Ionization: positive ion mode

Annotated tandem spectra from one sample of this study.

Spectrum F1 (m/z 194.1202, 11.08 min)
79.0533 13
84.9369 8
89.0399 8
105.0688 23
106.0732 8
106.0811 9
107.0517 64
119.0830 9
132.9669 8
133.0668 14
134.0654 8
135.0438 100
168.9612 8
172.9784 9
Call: The ion is C11H16NO2+.
Annotated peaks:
  79.0533 C6H7+
  89.0399 C7H5+
  105.0688 C8H9+
  133.0668 C9H9O+
  135.0438 C8H7O2+

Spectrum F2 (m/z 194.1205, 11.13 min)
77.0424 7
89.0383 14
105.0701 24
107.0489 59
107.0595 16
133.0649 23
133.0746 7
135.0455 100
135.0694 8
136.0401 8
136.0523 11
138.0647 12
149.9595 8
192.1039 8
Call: The ion is C11H16NO2+.
Annotated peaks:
  89.0383 C7H5+
  105.0701 C8H9+
  107.0489 C7H7O+
  133.0649 C9H9O+
  135.0455 C8H7O2+
  136.0401 C7H6NO2+

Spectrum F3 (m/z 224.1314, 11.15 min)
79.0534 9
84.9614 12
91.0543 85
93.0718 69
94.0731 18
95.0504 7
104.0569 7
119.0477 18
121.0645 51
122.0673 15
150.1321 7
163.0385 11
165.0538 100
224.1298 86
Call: The ion is C12H18NO3+.
Annotated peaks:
  79.0534 C6H7+
  91.0543 C7H7+
  93.0718 C7H9+
  95.0504 C6H7O+
  119.0477 C8H7O+
  121.0645 C8H9O+
  165.0538 C9H9O3+
  224.1298 precursor

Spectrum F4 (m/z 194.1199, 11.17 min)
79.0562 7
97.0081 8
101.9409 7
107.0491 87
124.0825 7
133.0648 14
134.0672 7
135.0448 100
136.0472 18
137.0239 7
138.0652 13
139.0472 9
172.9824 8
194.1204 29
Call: The ion is C11H16NO2+.
Annotated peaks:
  79.0562 C6H7+
  107.0491 C7H7O+
  133.0648 C9H9O+
  135.0448 C8H7O2+

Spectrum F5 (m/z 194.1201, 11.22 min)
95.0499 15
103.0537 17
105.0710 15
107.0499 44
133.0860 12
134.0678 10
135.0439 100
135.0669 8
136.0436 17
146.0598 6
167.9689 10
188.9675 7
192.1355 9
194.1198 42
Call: The ion is C11H16NO2+.
Annotated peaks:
  95.0499 C6H7O+
  103.0537 C8H7+
  105.0710 C8H9+
  107.0499 C7H7O+
  135.0439 C8H7O2+
  146.0598 C9H8NO+
  194.1198 precursor

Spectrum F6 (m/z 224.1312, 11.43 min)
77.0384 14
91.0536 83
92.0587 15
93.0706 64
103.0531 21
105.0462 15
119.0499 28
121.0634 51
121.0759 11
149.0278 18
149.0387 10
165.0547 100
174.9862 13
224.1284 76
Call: The ion is C12H18NO3+.
Annotated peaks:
  77.0384 C6H5+
  91.0536 C7H7+
  93.0706 C7H9+
  103.0531 C8H7+
  119.0499 C8H7O+
  121.0634 C8H9O+
  165.0547 C9H9O3+
  224.1284 precursor

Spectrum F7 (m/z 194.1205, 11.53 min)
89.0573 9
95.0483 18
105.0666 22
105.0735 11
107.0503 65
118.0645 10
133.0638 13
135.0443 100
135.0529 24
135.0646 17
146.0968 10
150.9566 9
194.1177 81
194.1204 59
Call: Likely formula C11H15NO2 ([M+H]+, ion C11H16NO2+).
Annotated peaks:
  95.0483 C6H7O+
  107.0503 C7H7O+
  118.0645 C8H8N+
  133.0638 C9H9O+
  135.0443 C8H7O2+
  146.0968 C10H12N+
  194.1177 precursor

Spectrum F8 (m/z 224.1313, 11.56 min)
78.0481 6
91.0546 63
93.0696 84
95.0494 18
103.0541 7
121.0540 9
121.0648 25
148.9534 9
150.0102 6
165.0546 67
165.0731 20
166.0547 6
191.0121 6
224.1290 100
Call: The ion is C12H18NO3+.
Annotated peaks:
  91.0546 C7H7+
  93.0696 C7H9+
  95.0494 C6H7O+
  103.0541 C8H7+
  121.0648 C8H9O+
  165.0546 C9H9O3+
  224.1290 precursor

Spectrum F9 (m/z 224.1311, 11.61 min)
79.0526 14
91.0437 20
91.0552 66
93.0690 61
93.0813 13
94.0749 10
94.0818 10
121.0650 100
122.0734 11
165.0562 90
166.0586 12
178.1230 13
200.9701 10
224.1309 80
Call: The ion is C12H18NO3+.
Annotated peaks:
  79.0526 C6H7+
  91.0552 C7H7+
  93.0690 C7H9+
  121.0650 C8H9O+
  165.0562 C9H9O3+
  178.1230 C11H16NO+
  224.1309 precursor

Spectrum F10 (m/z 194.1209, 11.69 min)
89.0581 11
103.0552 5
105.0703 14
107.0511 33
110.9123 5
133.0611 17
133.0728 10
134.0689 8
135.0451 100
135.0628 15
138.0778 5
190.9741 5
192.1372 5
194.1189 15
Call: The ion is C11H16NO2+.
Annotated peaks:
  103.0552 C8H7+
  105.0703 C8H9+
  107.0511 C7H7O+
  135.0451 C8H7O2+
  194.1189 precursor

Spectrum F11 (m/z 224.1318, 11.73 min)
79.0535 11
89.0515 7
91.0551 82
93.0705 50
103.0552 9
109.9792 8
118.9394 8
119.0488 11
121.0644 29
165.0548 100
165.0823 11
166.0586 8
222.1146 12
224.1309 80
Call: The ion is C12H18NO3+.
Annotated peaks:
  79.0535 C6H7+
  91.0551 C7H7+
  93.0705 C7H9+
  103.0552 C8H7+
  119.0488 C8H7O+
  121.0644 C8H9O+
  165.0548 C9H9O3+
  224.1309 precursor

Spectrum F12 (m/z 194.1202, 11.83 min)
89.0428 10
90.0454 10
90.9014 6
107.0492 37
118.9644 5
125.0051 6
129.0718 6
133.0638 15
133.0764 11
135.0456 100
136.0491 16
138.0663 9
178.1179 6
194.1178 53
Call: The ion is C11H16NO2+.
Annotated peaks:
  107.0492 C7H7O+
  129.0718 C10H9+
  133.0638 C9H9O+
  135.0456 C8H7O2+
  194.1178 precursor

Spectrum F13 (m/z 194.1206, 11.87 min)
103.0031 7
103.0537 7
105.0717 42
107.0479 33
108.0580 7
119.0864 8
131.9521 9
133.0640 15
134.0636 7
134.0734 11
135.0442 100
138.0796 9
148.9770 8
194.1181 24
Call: The ion is C11H16NO2+.
Annotated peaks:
  103.0537 C8H7+
  105.0717 C8H9+
  107.0479 C7H7O+
  119.0864 C9H11+
  133.0640 C9H9O+
  135.0442 C8H7O2+
  194.1181 precursor

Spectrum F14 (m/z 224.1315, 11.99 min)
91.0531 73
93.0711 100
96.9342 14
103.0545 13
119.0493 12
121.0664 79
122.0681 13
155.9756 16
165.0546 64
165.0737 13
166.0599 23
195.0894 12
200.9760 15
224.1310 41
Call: The ion is C12H18NO3+.
Annotated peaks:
  91.0531 C7H7+
  93.0711 C7H9+
  103.0545 C8H7+
  119.0493 C8H7O+
  121.0664 C8H9O+
  165.0546 C9H9O3+
  224.1310 precursor

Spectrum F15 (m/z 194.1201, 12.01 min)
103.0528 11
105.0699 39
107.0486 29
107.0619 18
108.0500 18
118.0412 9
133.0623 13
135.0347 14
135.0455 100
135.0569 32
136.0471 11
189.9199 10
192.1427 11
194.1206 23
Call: The ion is C11H16NO2+.
Annotated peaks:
  103.0528 C8H7+
  105.0699 C8H9+
  107.0486 C7H7O+
  135.0455 C8H7O2+

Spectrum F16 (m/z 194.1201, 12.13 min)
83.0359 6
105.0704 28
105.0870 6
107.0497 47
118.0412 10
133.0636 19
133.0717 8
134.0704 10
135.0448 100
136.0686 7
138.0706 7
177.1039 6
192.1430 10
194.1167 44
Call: The ion is C11H16NO2+.
Annotated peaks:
  105.0704 C8H9+
  107.0497 C7H7O+
  133.0636 C9H9O+
  135.0448 C8H7O2+
  194.1167 precursor

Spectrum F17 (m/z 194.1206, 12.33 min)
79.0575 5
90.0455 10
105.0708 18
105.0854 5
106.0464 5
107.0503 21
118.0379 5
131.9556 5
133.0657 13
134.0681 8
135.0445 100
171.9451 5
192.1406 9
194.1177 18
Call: The ion is C11H16NO2+.
Annotated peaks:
  105.0708 C8H9+
  107.0503 C7H7O+
  133.0657 C9H9O+
  135.0445 C8H7O2+
  194.1177 precursor

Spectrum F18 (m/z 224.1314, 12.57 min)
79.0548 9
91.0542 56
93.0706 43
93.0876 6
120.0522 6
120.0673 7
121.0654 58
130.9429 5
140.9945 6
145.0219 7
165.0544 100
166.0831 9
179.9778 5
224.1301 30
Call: The ion is C12H18NO3+.
Annotated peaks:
  79.0548 C6H7+
  91.0542 C7H7+
  93.0706 C7H9+
  120.0673 C4H10NO3+
  121.0654 C8H9O+
  165.0544 C9H9O3+
  224.1301 precursor

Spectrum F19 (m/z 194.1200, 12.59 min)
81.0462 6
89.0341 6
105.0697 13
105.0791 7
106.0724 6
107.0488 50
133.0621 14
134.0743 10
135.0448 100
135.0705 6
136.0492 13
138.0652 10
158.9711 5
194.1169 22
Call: The ion is C11H16NO2+.
Annotated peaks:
  105.0697 C8H9+
  107.0488 C7H7O+
  135.0448 C8H7O2+
  194.1169 precursor

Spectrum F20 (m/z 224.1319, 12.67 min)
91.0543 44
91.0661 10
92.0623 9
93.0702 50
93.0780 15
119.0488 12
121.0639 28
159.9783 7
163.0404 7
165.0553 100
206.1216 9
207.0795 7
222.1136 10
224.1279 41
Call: The ion is C12H18NO3+.
Annotated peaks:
  91.0543 C7H7+
  93.0702 C7H9+
  119.0488 C8H7O+
  121.0639 C8H9O+
  165.0553 C9H9O3+
  224.1279 precursor

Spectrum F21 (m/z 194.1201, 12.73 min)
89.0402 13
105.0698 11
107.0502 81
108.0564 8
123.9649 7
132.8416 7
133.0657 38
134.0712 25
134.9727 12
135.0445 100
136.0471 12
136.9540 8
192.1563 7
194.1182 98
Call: The ion is C11H16NO2+.
Annotated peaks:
  89.0402 C7H5+
  105.0698 C8H9+
  107.0502 C7H7O+
  133.0657 C9H9O+
  135.0445 C8H7O2+
  194.1182 precursor

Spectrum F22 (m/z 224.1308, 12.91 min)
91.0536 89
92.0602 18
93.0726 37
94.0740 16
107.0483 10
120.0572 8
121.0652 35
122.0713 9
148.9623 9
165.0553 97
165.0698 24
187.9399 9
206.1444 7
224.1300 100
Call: The ion is C12H18NO3+.
Annotated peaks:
  91.0536 C7H7+
  107.0483 C7H7O+
  121.0652 C8H9O+
  165.0553 C9H9O3+
  224.1300 precursor

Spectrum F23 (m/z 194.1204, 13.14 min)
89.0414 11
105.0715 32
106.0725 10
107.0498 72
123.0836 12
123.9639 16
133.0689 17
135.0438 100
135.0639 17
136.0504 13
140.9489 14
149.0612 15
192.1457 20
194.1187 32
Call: The ion is C11H16NO2+.
Annotated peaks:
  105.0715 C8H9+
  107.0498 C7H7O+
  135.0438 C8H7O2+
  149.0612 C9H9O2+
  194.1187 precursor

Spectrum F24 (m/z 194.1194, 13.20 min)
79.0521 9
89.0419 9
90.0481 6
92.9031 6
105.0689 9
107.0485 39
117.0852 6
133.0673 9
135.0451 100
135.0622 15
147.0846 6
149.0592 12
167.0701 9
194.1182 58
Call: The ion is C11H16NO2+.
Annotated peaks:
  105.0689 C8H9+
  107.0485 C7H7O+
  135.0451 C8H7O2+
  149.0592 C9H9O2+
  194.1182 precursor

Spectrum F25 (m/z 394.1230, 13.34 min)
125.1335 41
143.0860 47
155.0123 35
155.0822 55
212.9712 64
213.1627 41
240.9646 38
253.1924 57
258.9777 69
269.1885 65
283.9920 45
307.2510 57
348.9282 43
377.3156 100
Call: No confident match or formula.

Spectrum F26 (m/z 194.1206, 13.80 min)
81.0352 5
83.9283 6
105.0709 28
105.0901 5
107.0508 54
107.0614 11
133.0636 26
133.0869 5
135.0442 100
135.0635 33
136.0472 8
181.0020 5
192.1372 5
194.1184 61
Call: The ion is C11H16NO2+.
Annotated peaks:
  81.0352 C5H5O+
  105.0709 C8H9+
  105.0901 C5H13O2+
  107.0508 C7H7O+
  133.0636 C9H9O+
  135.0442 C8H7O2+
  194.1184 precursor

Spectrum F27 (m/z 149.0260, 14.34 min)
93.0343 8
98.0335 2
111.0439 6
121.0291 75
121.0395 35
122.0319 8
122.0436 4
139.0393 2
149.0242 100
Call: The ion is C8H5O3+.
Annotated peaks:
  93.0343 C6H5O+
  121.0291 C7H5O2+
  149.0242 precursor

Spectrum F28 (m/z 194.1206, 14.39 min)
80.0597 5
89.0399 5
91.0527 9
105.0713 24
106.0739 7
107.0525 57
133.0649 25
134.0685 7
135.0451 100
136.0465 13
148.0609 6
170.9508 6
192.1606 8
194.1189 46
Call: The ion is C11H16NO2+.
Annotated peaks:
  89.0399 C7H5+
  91.0527 C7H7+
  105.0713 C8H9+
  133.0649 C9H9O+
  135.0451 C8H7O2+
  194.1189 precursor

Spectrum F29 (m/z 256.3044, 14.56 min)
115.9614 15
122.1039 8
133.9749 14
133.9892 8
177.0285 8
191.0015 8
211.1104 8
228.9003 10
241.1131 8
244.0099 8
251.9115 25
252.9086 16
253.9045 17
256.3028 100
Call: No confident match or formula.

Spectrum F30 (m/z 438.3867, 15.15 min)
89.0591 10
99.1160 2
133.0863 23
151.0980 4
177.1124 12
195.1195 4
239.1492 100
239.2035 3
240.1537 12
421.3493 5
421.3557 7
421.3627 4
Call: Likely formula C23H48O6 ([M+NH4]+, ion C23H52NO6+). Likely class: Organooxygen compounds.
Annotated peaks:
  239.1492 C10H23O6+
  421.3493 C23H49O6+
  421.3557 C23H49O6+
Structure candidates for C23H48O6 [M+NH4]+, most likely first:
  2-[2-[2-[2-(2-tridecoxyethoxy)ethoxy]ethoxy]ethoxy]ethanol, CCCCCCCCCCCCCOCCOCCOCCOCCOCCO 16%
  CCCCCCCCCCCC(C)OCCOCCOCCOCCOCCO (in silico) 12%
  something else 72%
